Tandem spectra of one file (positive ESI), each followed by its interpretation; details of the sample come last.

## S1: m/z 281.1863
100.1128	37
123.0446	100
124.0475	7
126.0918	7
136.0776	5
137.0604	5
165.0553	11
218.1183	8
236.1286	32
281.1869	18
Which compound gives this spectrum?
C15H25N2O3+; most likely C15H24N2O3 as [M+H]+. No structure assigned. Likely class: Phenols. Eluted at 32 s.
Fragment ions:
  281.1869 C15H25N2O3+ precursor
  236.1286 C13H18NO3+ (C2H7N lost)
  218.1183 C13H16NO2+ (C2H9NO lost)
  165.0553 C9H9O3+
  137.0604 C8H9O2+
  126.0918 C7H12NO+
  123.0446 C7H7O2+
  100.1128 C6H14N+

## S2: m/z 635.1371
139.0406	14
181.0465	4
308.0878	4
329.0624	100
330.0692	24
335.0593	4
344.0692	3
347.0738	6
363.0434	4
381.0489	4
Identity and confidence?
The ion is C30H28NaO14+. Likely class: Flavonoids. Eluted at 66 s.
Fragment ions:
  347.0738 C15H16NaO8+

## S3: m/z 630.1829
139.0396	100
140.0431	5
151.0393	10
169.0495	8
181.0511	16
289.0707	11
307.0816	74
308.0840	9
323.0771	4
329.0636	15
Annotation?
The ion is C30H32NO14+. Likely class: Flavonoids. Eluted at 69 s.
Fragment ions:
  323.0771 C15H15O8+
  307.0816 C15H15O7+
  289.0707 C15H13O6+
  181.0511 C9H9O4+
  169.0495 C8H9O4+
  151.0393 C8H7O3+
  139.0396 C7H7O3+

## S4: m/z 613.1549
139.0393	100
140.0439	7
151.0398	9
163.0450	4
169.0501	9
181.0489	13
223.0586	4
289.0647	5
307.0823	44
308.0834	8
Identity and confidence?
The ion is C30H29O14+. Likely class: Flavonoids. Eluted at 69 s.
Candidates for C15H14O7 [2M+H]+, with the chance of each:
  0.30 Epigallocatechin, Oc1cc(O)c2c(c1)OC(c1cc(O)c(O)c(O)c1)C(O)C2
  0.70 none of these
Fragment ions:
  307.0823 C15H15O7+
  169.0501 C8H9O4+
  151.0398 C8H7O3+
  139.0393 C7H7O3+

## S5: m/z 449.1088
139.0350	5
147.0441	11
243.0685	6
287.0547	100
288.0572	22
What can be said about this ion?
The ion is C21H21O11+. Likely class: Flavonoids. Eluted at 184 s.
Candidates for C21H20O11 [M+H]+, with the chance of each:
  0.27 Cyanidin 3-Galactoside, [O-]c1cc(-c2[o+]c3cc(O)cc(O)c3cc2OC2OC(CO)C(O)C(O)C2O)ccc1O
  0.07 Luteolin-7-glucoside, O=c1cc(-c2ccc(O)c(O)c2)oc2cc(OC3OC(CO)C(O)C(O)C3O)cc(O)c12
  0.05 O=c1cc(-c2ccc(O)c(O)c2)oc2cc(O)cc(OC3OC(CO)C(O)C(O)C3O)c12
  0.05 Kaempferol-3-O-glucoside, O=c1c(OC2OC(CO)C(O)C(O)C2O)c(-c2ccc(O)cc2)oc2cc(O)cc(O)c12
  0.04 O=c1cc(-c2ccc(O)c(O)c2)c2c(OC3OC(CO)C(O)C(O)C3O)cc(O)cc2o1
  0.52 none of these
Fragment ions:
  287.0547 C15H11O6+
  147.0441 C9H7O2+

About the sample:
Source given for the study: food metagenome
Mass spectrometer: maXis
Setting: liquid
Method: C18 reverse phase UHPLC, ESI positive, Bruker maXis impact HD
Material: beverage
Food category: beverage_nonalcoholic
Extract: ethanol-water (9:1)
Dataset: GFOP - Food - Beverage - Data set 1
Tags: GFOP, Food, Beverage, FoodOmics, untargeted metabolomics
